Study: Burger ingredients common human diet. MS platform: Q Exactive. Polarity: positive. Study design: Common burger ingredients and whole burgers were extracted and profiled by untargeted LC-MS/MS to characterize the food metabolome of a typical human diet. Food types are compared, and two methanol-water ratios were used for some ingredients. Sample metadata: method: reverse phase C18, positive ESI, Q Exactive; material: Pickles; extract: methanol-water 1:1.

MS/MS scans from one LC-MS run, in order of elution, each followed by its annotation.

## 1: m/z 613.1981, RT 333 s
- 63.0445 : 0.24 [C2H7O2+]
- 89.0599 : 0.88 [C4H9O2+]
- 91.0391 : 1.00 [C3H7O3+]
- 117.0547 : 0.80 [C5H9O3+]
- 135.0653 : 0.70 [C5H11O4+]
- 145.0497 : 0.47 [C6H9O4+]
- 163.0603 : 0.70 [C6H11O5+]
- 189.0759 : 0.24 [C8H13O5+]
- 217.0710 : 0.32 [C9H13O6+]
- 235.0813 : 0.08 [C9H15O7+]
ID: Ion formula probably C24H37O18+. (p = 0.80)

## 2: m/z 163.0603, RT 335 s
- 63.0445 : 0.52 [C2H7O2+]
- 89.0599 : 0.08 [C4H9O2+ (loss of C2H2O3)]
- 91.0391 : 1.00 [C3H7O3+ (loss of C3H4O2)]
- 139.9820 : 0.12
ID: The ion is C6H11O5+. (p = 0.99)

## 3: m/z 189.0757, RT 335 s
- 55.0184 : 0.29 [C3H3O+]
- 73.0287 : 0.56 [C3H5O2+]
- 89.0598 : 1.00 [C4H9O2+]
- 97.1013 : 0.07
- 106.9047 : 0.12
- 107.0859 : 0.08
- 117.0549 : 0.30 [C5H9O3+ (loss of C3H4O2)]
- 125.0964 : 0.09
- 147.9314 : 0.10
- 166.0295 : 0.09
ID: Ion formula probably C8H13O5+. (p = 0.79)

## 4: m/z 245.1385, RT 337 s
- 55.0548 : 0.22 [C4H7+]
- 57.0340 : 0.13 [C3H5O+]
- 83.0858 : 0.15 [C6H11+]
- 97.1013 : 0.77 [C7H13+]
- 107.0856 : 0.19 [C8H11+]
- 125.0963 : 1.00 [C8H13O+]
- 171.1017 : 0.33 [C9H15O3+ (loss of C3H6O2)]
- 189.1123 : 0.68 [C9H17O4+ (loss of C3H4O)]
- 227.1275 : 0.45 [C12H19O4+ (loss of H2O)]
- 245.1387 : 0.92 [C12H21O5+ precursor]
ID: The ion is C12H21O5+. (p = 1.00)

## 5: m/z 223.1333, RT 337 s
- 81.0337 : 0.31 [C5H5O+]
- 95.0493 : 0.41 [C6H7O+]
- 109.0649 : 0.34 [C7H9O+]
- 117.0697 : 0.13 [C9H9+]
- 145.1011 : 0.19 [C11H13+ (loss of C2H6O3)]
- 159.1171 : 0.23 [C12H15+ (loss of CH2O2 + H2O)]
- 169.1016 : 0.14 [C13H13+ (loss of 3 H2O)]
- 187.1114 : 0.20 [C13H15O+ (loss of 2 H2O)]
- 205.1223 : 0.20 [C13H17O2+ (loss of H2O)]
- 223.1330 : 1.00 [C13H19O3+ precursor]
ID: The ion is C13H19O3+. (p = 1.00)

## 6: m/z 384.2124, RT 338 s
- 70.0655 : 1.00 [C4H8N+]
- 165.0660 : 0.41 [C8H9N2O2+]
- 177.0661 : 0.06 [C9H9N2O2+]
- 302.1871 : 0.26 [C17H24N3O2+ (loss of CH6O4)]
- 303.1701 : 0.17 [C17H23N2O3+ (loss of CH7NO3)]
- 320.1977 : 0.42 [C17H26N3O3+ (loss of CH2O2 + H2O)]
- 321.1820 : 0.06 [C17H25N2O4+ (loss of CH5NO2)]
- 338.2075 : 0.93 [C17H28N3O4+ (loss of CH2O2)]
- 338.2478 : 0.06
- 384.2136 : 0.55 [C18H30N3O6+ precursor]
ID: Likely formula C18H29N3O6 ([M+H]+, ion C18H30N3O6+). Likely class: Carboxylic acids and derivatives. (p = 0.93)

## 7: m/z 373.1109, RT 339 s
- 73.0287 : 0.03 [C3H5O2+]
- 117.0550 : 0.12 [C5H9O3+]
- 185.0425 : 0.04 [C6H10NaO5+]
- 189.0761 : 0.12 [C8H13O5+]
- 189.7741 : 0.02
- 211.0568 : 0.05
- 228.0907 : 0.02
- 257.0635 : 0.55 [C9H14NaO7+]
- 373.1107 : 1.00 [C14H22NaO10+ precursor]
ID: Likely formula C14H22O10 ([M+Na]+, ion C14H22NaO10+). Likely class: Carboxylic acids and derivatives. (p = 0.99).
Structure candidates for C14H22O10 [M+Na]+, most likely first: CC(O)C(=O)OC(C)C(=O)OCCOC(=O)C(C)OC(=O)C(C)O: 0.08; bis[2-(2-hydroxypropanoyloxy)ethyl] butanedioate, CC(O)C(=O)OCCOC(=O)CCC(=O)OCCOC(=O)C(C)O: 0.04; bis[1-(2-hydroxyethoxy)-1-oxopropan-2-yl] butanedioate, CC(OC(=O)CCC(=O)OC(C)C(=O)OCCO)C(=O)OCCO: 0.03; none of these: 0.85

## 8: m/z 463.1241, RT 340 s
- 313.0706 : 1.00 [C17H13O6+]
- 339.0881 : 0.14
- 343.0811 : 0.78 [C18H15O7+]
- 353.1030 : 0.14 [C20H17O6+]
- 367.0813 : 0.41 [C20H15O7+ (loss of C2H8O4)]
- 397.0914 : 0.23 [C21H17O8+ (loss of CH6O3)]
- 409.0892 : 0.23
- 427.1039 : 0.16 [C22H19O9+ (loss of 2 H2O)]
- 445.1136 : 0.19 [C22H21O10+ (loss of H2O)]
- 463.1254 : 0.11 [C22H23O11+ precursor]
ID: The ion is C22H23O11+. Likely class: Flavonoids. (p = 1.00)

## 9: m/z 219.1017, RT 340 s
- 129.0697 : 0.11 [C10H9+ (loss of C3H6O3)]
- 131.0857 : 0.19 [C10H11+ (loss of C3H4O3)]
- 141.0702 : 0.13 [C11H9+ (loss of C2H6O3)]
- 157.0648 : 0.12 [C11H9O+ (loss of C2H6O2)]
- 159.0806 : 0.21 [C11H11O+ (loss of C2H4O2)]
- 169.0652 : 0.09 [C12H9O+ (loss of CH6O2)]
- 174.0676 : 0.31 [C11H10O2+•]
- 189.0912 : 0.87 [C12H13O2+ (loss of CH2O)]
- 201.0912 : 0.34 [C13H13O2+ (loss of H2O)]
- 219.1018 : 1.00 [C13H15O3+ precursor]
ID: The ion is C13H15O3+. (p = 1.00)

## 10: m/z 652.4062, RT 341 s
- 70.0655 : 0.49 [C4H8N+]
- 121.0646 : 0.22 [C8H9O+]
- 161.1328 : 0.34 [C12H17+]
- 255.2113 : 0.44 [C19H27+]
- 273.2215 : 1.00 [C19H29O+]
- 383.2935 : 0.27
- 412.3212 : 0.63 [C27H42NO2+]
- 430.3322 : 0.48 [C27H44NO3+]
- 592.3826 : 0.38
- 652.4066 : 0.26 [C35H58NO10+ precursor]
ID: Likely formula C35H57NO10 ([M+H]+, ion C35H58NO10+). Likely class: Steroids and steroid derivatives. (p = 0.96).
Structure candidates for C35H57NO10 [M+H]+, most likely first: CC(=O)OC1CC(CO)CNC12OC1CC3C4CCC5CC(OC6OC(CO)C(O)C(O)C6O)CCC5(C)C4CCC3(C)C1C2C (in silico): 0.11; none of these: 0.89

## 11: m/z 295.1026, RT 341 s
- 57.0341 : 0.29 [C3H5O+]
- 61.0289 : 0.12 [C2H5O2+]
- 69.0339 : 0.29 [C4H5O+]
- 73.0288 : 1.00 [C3H5O2+]
- 85.0286 : 0.46 [C4H5O2+]
- 97.0286 : 0.63 [C5H5O2+]
- 115.0391 : 0.78 [C5H7O3+]
- 127.0392 : 0.13 [C6H7O3+]
- 133.0497 : 0.10 [C5H9O4+]
- 145.0498 : 0.14 [C6H9O4+]
ID: The ion is C11H19O9+. (p = 1.00)

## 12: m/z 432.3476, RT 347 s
- 95.0855 : 0.01 [C7H11+]
- 119.0858 : 0.02 [C9H11+]
- 126.1281 : 0.01 [C8H16N+]
- 140.1073 : 0.07 [C8H14NO+]
- 161.1333 : 0.01 [C12H17+]
- 162.1281 : 0.15 [C11H16N+]
- 273.2215 : 0.02 [C19H29O+]
- 396.3246 : 0.04
- 414.3369 : 0.21 [C27H44NO2+ (loss of H2O)]
- 432.3477 : 1.00 [C27H46NO3+ precursor]
ID: Likely formula C27H45NO3 ([M+H]+, ion C27H46NO3+). Likely class: Steroids and steroid derivatives. (p = 0.94)

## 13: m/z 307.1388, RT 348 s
- 55.0547 : 0.04 [C4H7+]
- 73.0651 : 0.28 [C4H9O+]
- 89.0599 : 0.29 [C4H9O2+]
- 91.0390 : 0.05 [C3H7O3+]
- 145.0496 : 0.05 [C6H9O4+]
- 145.0860 : 0.41 [C7H13O3+]
- 217.1073 : 1.00 [C10H17O5+ (loss of C3H6O3)]
ID: The ion is C13H23O8+. (p = 0.95)

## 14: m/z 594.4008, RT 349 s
- 70.0654 : 0.06 [C4H8N+]
- 95.0857 : 0.06 [C7H11+]
- 98.0963 : 0.09 [C6H12N+]
- 112.1122 : 0.06 [C7H14N+]
- 140.1072 : 0.44 [C8H14NO+]
- 145.1008 : 0.06 [C11H13+]
- 162.1279 : 0.84 [C11H16N+]
- 255.2117 : 0.08 [C19H27+]
- 576.3907 : 0.20 [C33H54NO7+ (loss of H2O)]
- 594.4005 : 1.00 [C33H56NO8+ precursor]
ID: The ion is C33H56NO8+. Likely class: Steroids and steroid derivatives. (p = 1.00)

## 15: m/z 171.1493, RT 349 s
- 55.0548 : 0.11 [C4H7+]
- 72.0447 : 0.41 [C3H6NO+ (loss of C6H13N)]
- 83.0856 : 0.14 [C6H11+ (loss of C3H8N2O)]
- 84.0446 : 0.12 [C4H6NO+ (loss of C5H13N)]
- 89.0711 : 0.67 [C3H9N2O+ (loss of C6H10)]
- 97.0077 : 0.14
- 130.0080 : 0.23
- 130.0500 : 0.18
- 148.0185 : 0.18
- 171.1493 : 1.00 [C9H19N2O+ precursor]
ID: Likely formula C9H18N2O ([M+H]+, ion C9H19N2O+). (p = 0.98).
Structure candidates for C9H18N2O [M+H]+, most likely first: 3-Cyclohexyl-1,1-dimethylurea, CN(C)C(=O)NC1CCCCC1: 0.15; none of these: 0.85

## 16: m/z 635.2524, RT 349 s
- 73.0653 : 0.04 [C4H9O+]
- 145.0860 : 0.25 [C7H13O3+]
- 185.0420 : 0.28 [C6H10NaO5+]
- 257.0628 : 0.05 [C9H14NaO7+]
- 329.1209 : 1.00 [C13H22NaO8+]
ID: The ion is C26H44NaO16+. (p = 0.94)

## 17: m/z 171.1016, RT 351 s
- 55.0548 : 0.95 [C4H7+]
- 72.0448 : 0.29
- 83.0857 : 0.63 [C6H11+ (loss of C3H4O3)]
- 84.0446 : 0.30
- 89.0711 : 0.50
- 97.1013 : 1.00 [C7H13+ (loss of C2H2O3)]
- 125.0962 : 0.30 [C8H13O+ (loss of CH2O2)]
- 130.0081 : 0.49
- 130.0499 : 0.44
- 148.0185 : 0.37
ID: The ion is C9H15O3+. (p = 1.00)

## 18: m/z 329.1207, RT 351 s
- 73.0651 : 0.23 [C4H9O+]
- 145.0860 : 0.64 [C7H13O3+]
- 167.0680 : 0.08 [C7H12NaO3+]
- 185.0422 : 0.63 [C6H10NaO5+]
- 217.1073 : 0.09 [C10H17O5+]
- 239.0892 : 0.05 [C10H16NaO5+ (loss of C3H6O3)]
- 257.0633 : 0.11 [C9H14NaO7+ (loss of C4H8O)]
- 285.0954 : 0.03 [C11H18NaO7+ (loss of C2H4O)]
- 329.1208 : 1.00 [C13H22NaO8+ precursor]
ID: Likely formula C13H22O8 ([M+Na]+, ion C13H22NaO8+). (p = 0.93)

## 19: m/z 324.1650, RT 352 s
- 73.0652 : 0.09 [C4H9O+]
- 89.0598 : 0.16 [C4H9O2+]
- 91.0390 : 0.07 [C3H7O3+]
- 145.0496 : 0.06 [C6H9O4+]
- 145.0860 : 0.34 [C7H13O3+]
- 217.1073 : 1.00 [C10H17O5+]
- 289.1284 : 0.14 [C13H21O7+ (loss of H2O + NH3)]
ID: Likely formula C13H22O8 ([M+NH4]+, ion C13H26NO8+). (p = 0.98)

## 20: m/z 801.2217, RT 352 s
- 145.0285 : 0.21 [C9H5O2+]
- 177.0549 : 1.00 [C10H9O3+]
- 313.0714 : 0.11 [C17H13O6+]
- 321.0976 : 0.06 [C16H17O7+]
- 343.0820 : 0.20 [C18H15O7+]
- 367.0808 : 0.08 [C20H15O7+]
- 409.0915 : 0.04 [C22H17O8+]
ID: Likely formula C38H40O19 ([M+H]+, ion C38H41O19+). Likely class: Flavonoids. (p = 0.97)

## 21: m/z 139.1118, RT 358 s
- 55.0548 : 0.13 [C4H7+ (loss of C5H8O)]
- 56.9653 : 0.31
- 69.0703 : 0.38 [C5H9+ (loss of C4H6O)]
- 79.0545 : 0.15 [C6H7+ (loss of C3H8O)]
- 81.0701 : 0.32 [C6H9+ (loss of C3H6O)]
- 93.0700 : 0.33 [C7H9+ (loss of C2H6O)]
- 95.0856 : 0.34 [C7H11+ (loss of C2H4O)]
- 97.0649 : 0.13 [C6H9O+ (loss of C3H6)]
- 121.1013 : 0.41 [C9H13+ (loss of H2O)]
- 139.1119 : 1.00 [C9H15O+ precursor]
ID: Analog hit: 10-Hydroxydecanoic acid | O=C(O)CCCCCCCCCO | [M+H-2H2O]+ | delta -14.0157 | -CH2. (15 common, 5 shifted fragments) Ion formula C9H15O+. The link is tentative.

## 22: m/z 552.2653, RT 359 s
- 71.0495 : 0.63 [C4H7O+]
- 85.0286 : 1.00 [C4H5O2+]
- 107.0856 : 0.29 [C8H11+]
- 111.0442 : 0.48 [C6H7O2+]
- 129.0546 : 0.39 [C6H9O3+]
- 163.1119 : 0.93 [C11H15O+]
- 181.1225 : 0.50 [C11H17O2+]
- 191.1068 : 0.86 [C12H15O2+]
- 209.1168 : 0.61 [C12H17O3+]
- 227.1275 : 0.96 [C12H19O4+]
ID: Likely formula C24H38O13 ([M+NH4]+, ion C24H42NO13+). (p = 0.98)

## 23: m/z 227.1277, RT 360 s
- 85.0650 : 0.12 [C5H9O+]
- 95.0857 : 0.10 [C7H11+]
- 97.0650 : 0.12 [C6H9O+]
- 107.0856 : 0.32 [C8H11+]
- 121.1012 : 0.12 [C9H13+]
- 151.0755 : 0.12 [C9H11O2+ (loss of C3H8O2)]
- 163.1120 : 0.30 [C11H15O+ (loss of CH2O2 + H2O)]
- 169.0861 : 1.00 [C9H13O3+ (loss of C3H6O)]
- 181.1224 : 0.14 [C11H17O2+ (loss of CH2O2)]
- 191.1067 : 0.13 [C12H15O2+ (loss of 2 H2O)]
ID: The ion is C12H19O4+. (p = 1.00)

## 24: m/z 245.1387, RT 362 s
- 93.0700 : 0.20 [C7H9+]
- 121.1013 : 0.63 [C9H13+]
- 135.1170 : 0.23 [C10H15+]
- 139.1118 : 0.28 [C9H15O+]
- 163.1117 : 0.45 [C11H15O+ (loss of CH6O4)]
- 169.0864 : 0.23 [C9H13O3+ (loss of C3H8O2)]
- 181.1224 : 0.18 [C11H17O2+ (loss of CH2O2 + H2O)]
- 185.1177 : 0.21 [C10H17O3+ (loss of C2H4O2)]
- 227.1279 : 0.45 [C12H19O4+ (loss of H2O)]
- 245.1387 : 1.00 [C12H21O5+ precursor]
ID: Likely formula C12H20O5 ([M+H]+, ion C12H21O5+). (p = 0.93).
Structure candidates for C12H20O5 [M+H]+, most likely first: Pandangolide 1a, CC1CCCCCC(O)C(=O)C(O)CC(=O)O1: 0.09; 6-[5-(carboxymethyl)oxolan-2-yl]hexanoic acid, O=C(O)CCCCCC1CCC(CC(=O)O)O1: 0.05; O=C(O)CCCCCCCC1OC(=O)CC1O: 0.03; none of these: 0.83

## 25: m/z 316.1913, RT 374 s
- 131.0493 : 0.05 [C9H7O+]
- 170.0966 : 0.21 [C12H12N+]
- 212.1436 : 0.09 [C15H18N+]
- 216.1022 : 0.48 [C13H14NO2+]
- 258.1492 : 1.00 [C16H20NO2+ (loss of C3H6O)]
- 316.1911 : 0.54 [C19H26NO3+ precursor]
ID: Ion formula probably C19H26NO3+. (p = 0.65)

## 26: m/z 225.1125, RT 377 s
- 107.0493 : 0.35 [C7H7O+]
- 109.0286 : 1.00 [C6H5O2+]
- 111.0805 : 0.19 [C7H11O+]
- 133.1014 : 0.30 [C10H13+ (loss of C2H4O4)]
- 143.0858 : 0.18 [C11H11+ (loss of CH6O4)]
- 161.0963 : 0.64 [C11H13O+ (loss of CH2O2 + H2O)]
- 171.0807 : 0.27 [C12H11O+ (loss of 3 H2O)]
- 189.0912 : 0.68 [C12H13O2+ (loss of 2 H2O)]
- 207.1019 : 0.20 [C12H15O3+ (loss of H2O)]
- 225.1124 : 0.47 [C12H17O4+ precursor]
ID: Likely formula C12H16O4 ([M+H]+, ion C12H17O4+). (p = 0.88).
Structure candidates for C12H16O4 [M+H]+, most likely first: 7-(2,5-dioxocyclopent-3-en-1-yl)heptanoic acid, O=C(O)CCCCCCC1C(=O)C=CC1=O: 0.20; none of these: 0.80

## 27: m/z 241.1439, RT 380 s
- 57.0341 : 0.64 [C3H5O+]
- 79.0545 : 0.43 [C6H7+]
- 83.0856 : 0.26 [C6H11+]
- 93.0700 : 0.80 [C7H9+]
- 121.1013 : 1.00 [C9H13+]
- 139.1118 : 0.29 [C9H15O+]
- 149.0962 : 0.20 [C10H13O+ (loss of C3H8O3)]
- 167.1067 : 0.21 [C10H15O2+ (loss of C3H6O2)]
- 205.1225 : 0.20 [C13H17O2+ (loss of 2 H2O)]
- 241.1435 : 0.66 [C13H21O4+ precursor]
ID: The ion is C13H21O4+. (p = 0.99)

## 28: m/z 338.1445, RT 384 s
- 59.0497 : 0.87 [C3H7O+]
- 89.0598 : 0.77 [C4H9O2+]
- 91.0391 : 1.00 [C3H7O3+]
- 103.0755 : 0.49 [C5H11O2+]
- 117.0549 : 0.47 [C5H9O3+]
- 131.0707 : 0.52 [C6H11O3+]
- 135.0653 : 0.44 [C5H11O4+]
- 145.0500 : 0.47 [C6H9O4+]
- 163.0603 : 0.41 [C6H11O5+]
- 177.0761 : 0.41 [C7H13O5+]
ID: Likely formula C13H20O9 ([M+NH4]+, ion C13H24NO9+). Likely class: Carboxylic acids and derivatives. (p = 0.98).
Structure candidates for C13H20O9 [M+NH4]+, most likely first: COC(C)C(=O)OC(C)C(=O)OC(C)C(=O)OC(C)C(=O)O: 0.23; COC(=O)C(C)OC(=O)C(C)OC(=O)C(C)OC(=O)C(C)O (in silico): 0.13; CC(O)CC(=O)OC(C)C(=O)OC(C)C(=O)OC(C)C(=O)O: 0.04; none of these: 0.60

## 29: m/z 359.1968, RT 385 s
- 130.0655 : 0.08 [C9H8N+]
- 144.0811 : 0.25 [C10H10N+]
- 180.0809 : 0.37 [C13H10N+]
- 188.0704 : 0.12 [C11H10NO2+]
- 196.0760 : 0.10 [C13H10NO+]
- 282.1506 : 0.12
- 286.1808 : 0.31 [C18H24NO2+ (loss of C2H3NO2)]
- 324.1602 : 0.14 [C20H22NO3+ (loss of H2O + NH3)]
- 342.1706 : 1.00 [C20H24NO4+ (loss of NH3)]
- 359.1970 : 0.32 [C20H27N2O4+ precursor]
ID: The ion is C20H27N2O4+. (p = 0.97)

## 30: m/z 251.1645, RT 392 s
- 57.0340 : 0.07 [C3H5O+]
- 81.0700 : 0.11 [C6H9+]
- 93.0699 : 0.08 [C7H9+]
- 95.0856 : 0.10 [C7H11+]
- 107.0857 : 0.07 [C8H11+]
- 109.0649 : 0.48 [C7H9O+]
- 123.0804 : 0.12 [C8H11O+]
- 135.0804 : 0.09 [C9H11O+]
- 233.1548 : 0.15 [C15H21O2+ (loss of H2O)]
- 251.1644 : 1.00 [C15H23O3+ precursor]
ID: The ion is C15H23O3+. (p = 1.00)

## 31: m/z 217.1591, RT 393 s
- 107.0856 : 0.06 [C8H11+]
- 119.0857 : 1.00 [C9H11+ (loss of C6H10O)]
- 121.1013 : 0.20 [C9H13+ (loss of C6H8O)]
- 135.0805 : 0.05 [C9H11O+ (loss of C6H10)]
- 135.1170 : 0.16 [C10H15+ (loss of C5H6O)]
- 157.1015 : 0.08 [C12H13+ (loss of C3H8O)]
- 161.0962 : 0.12 [C11H13O+ (loss of C4H8)]
- 175.1123 : 0.04 [C12H15O+ (loss of C3H6)]
- 199.1483 : 0.11 [C15H19+ (loss of H2O)]
- 217.1590 : 0.41 [C15H21O+ precursor]
ID: The ion is C15H21O+. Likely class: Prenol lipids. (p = 1.00)

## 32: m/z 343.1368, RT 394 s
- 69.0703 : 0.55 [C5H9+]
- 81.0337 : 0.04 [C5H5O+]
- 87.0806 : 0.14 [C5H11O+]
- 109.0650 : 0.04 [C7H9O+]
- 159.1018 : 0.58 [C8H15O3+]
- 181.0839 : 0.09 [C8H14NaO3+]
- 185.0423 : 0.70 [C6H10NaO5+]
- 231.1222 : 0.09 [C11H19O5+]
- 253.1038 : 0.08
- 343.1367 : 1.00 [C14H24NaO8+ precursor]
ID: Likely formula C14H24O8 ([M+Na]+, ion C14H24NaO8+). (p = 0.95)

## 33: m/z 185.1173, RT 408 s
- 57.0340 : 0.67 [C3H5O+]
- 71.0131 : 0.20 [C3H3O2+]
- 79.0545 : 0.35 [C6H7+]
- 83.0857 : 0.15 [C6H11+]
- 84.9599 : 0.15
- 93.0700 : 0.53 [C7H9+ (loss of C3H8O3)]
- 121.1013 : 1.00 [C9H13+ (loss of CH2O2 + H2O)]
- 131.0857 : 0.13 [C10H11+ (loss of 3 H2O)]
- 139.1119 : 0.32 [C9H15O+ (loss of CH2O2)]
- 167.1069 : 0.20 [C10H15O2+ (loss of H2O)]
ID: The ion is C10H17O3+. (p = 1.00)

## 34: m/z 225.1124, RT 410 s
- 91.0544 : 0.05 [C7H7+]
- 93.0700 : 1.00 [C7H9+]
- 105.0699 : 0.07 [C8H9+]
- 107.0855 : 0.10 [C8H11+]
- 133.1014 : 0.30 [C10H13+ (loss of C2H4O4)]
- 135.1166 : 0.09 [C10H15+ (loss of C2H2O4)]
- 137.0598 : 0.13 [C8H9O2+ (loss of C4H8O2)]
- 151.1118 : 0.05 [C10H15O+ (loss of C2H2O3)]
- 161.0964 : 0.10 [C11H13O+ (loss of CH2O2 + H2O)]
- 179.1069 : 0.15 [C11H15O2+ (loss of CH2O2)]
ID: The ion is C12H17O4+. (p = 1.00)

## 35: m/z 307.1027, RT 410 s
- 63.0446 : 0.30 [C2H7O2+]
- 89.0599 : 0.82 [C4H9O2+]
- 91.0391 : 1.00 [C3H7O3+]
- 117.0548 : 0.56 [C5H9O3+]
- 135.0654 : 0.39 [C5H11O4+]
- 145.0497 : 0.35 [C6H9O4+]
- 159.0809 : 0.09 [C11H11O+]
- 163.0605 : 0.26 [C6H11O5+]
- 217.0715 : 0.12 [C9H13O6+ (loss of C3H6O3)]
- 289.1797 : 0.14
ID: The ion is C12H19O9+. Likely class: Carboxylic acids and derivatives. (p = 0.95)

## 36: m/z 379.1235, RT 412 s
- 63.0445 : 0.10 [C2H7O2+]
- 89.0598 : 1.00 [C4H9O2+]
- 91.0390 : 0.46 [C3H7O3+]
- 117.0547 : 0.41 [C5H9O3+]
- 135.0652 : 0.37 [C5H11O4+]
- 145.0496 : 0.64 [C6H9O4+]
- 163.0602 : 0.38 [C6H11O5+]
- 189.0759 : 0.16 [C8H13O5+]
- 217.0710 : 0.42 [C9H13O6+]
- 217.1059 : 0.14
ID: Ion formula probably C15H23O11+. (p = 0.67)

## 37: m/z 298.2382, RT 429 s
- 59.0497 : 0.07 [C3H7O+]
- 79.0546 : 0.05 [C6H7+]
- 83.0494 : 1.00 [C5H7O+]
- 107.0854 : 0.17 [C8H11+]
- 109.1014 : 0.17 [C8H13+]
- 119.0857 : 0.75 [C9H11+]
- 137.0963 : 0.07 [C9H13O+]
- 217.1591 : 0.63 [C15H21O+ (loss of C2H11NO2)]
- 235.1698 : 0.50 [C15H23O2+ (loss of C2H9NO)]
- 240.1219 : 0.11
ID: The ion is C17H32NO3+. (p = 1.00)

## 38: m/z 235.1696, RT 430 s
- 59.0497 : 0.05 [C3H7O+]
- 67.0546 : 0.07 [C5H7+]
- 79.0545 : 0.14 [C6H7+]
- 83.0494 : 1.00 [C5H7O+]
- 107.0857 : 0.32 [C8H11+]
- 109.1013 : 0.28 [C8H13+]
- 119.0857 : 0.47 [C9H11+]
- 137.0964 : 0.06 [C9H13O+ (loss of C6H10O)]
- 217.1591 : 0.11 [C15H21O+ (loss of H2O)]
- 235.1693 : 0.07 [C15H23O2+ precursor]
ID: The ion is C15H23O2+. Likely class: Prenol lipids. (p = 1.00)
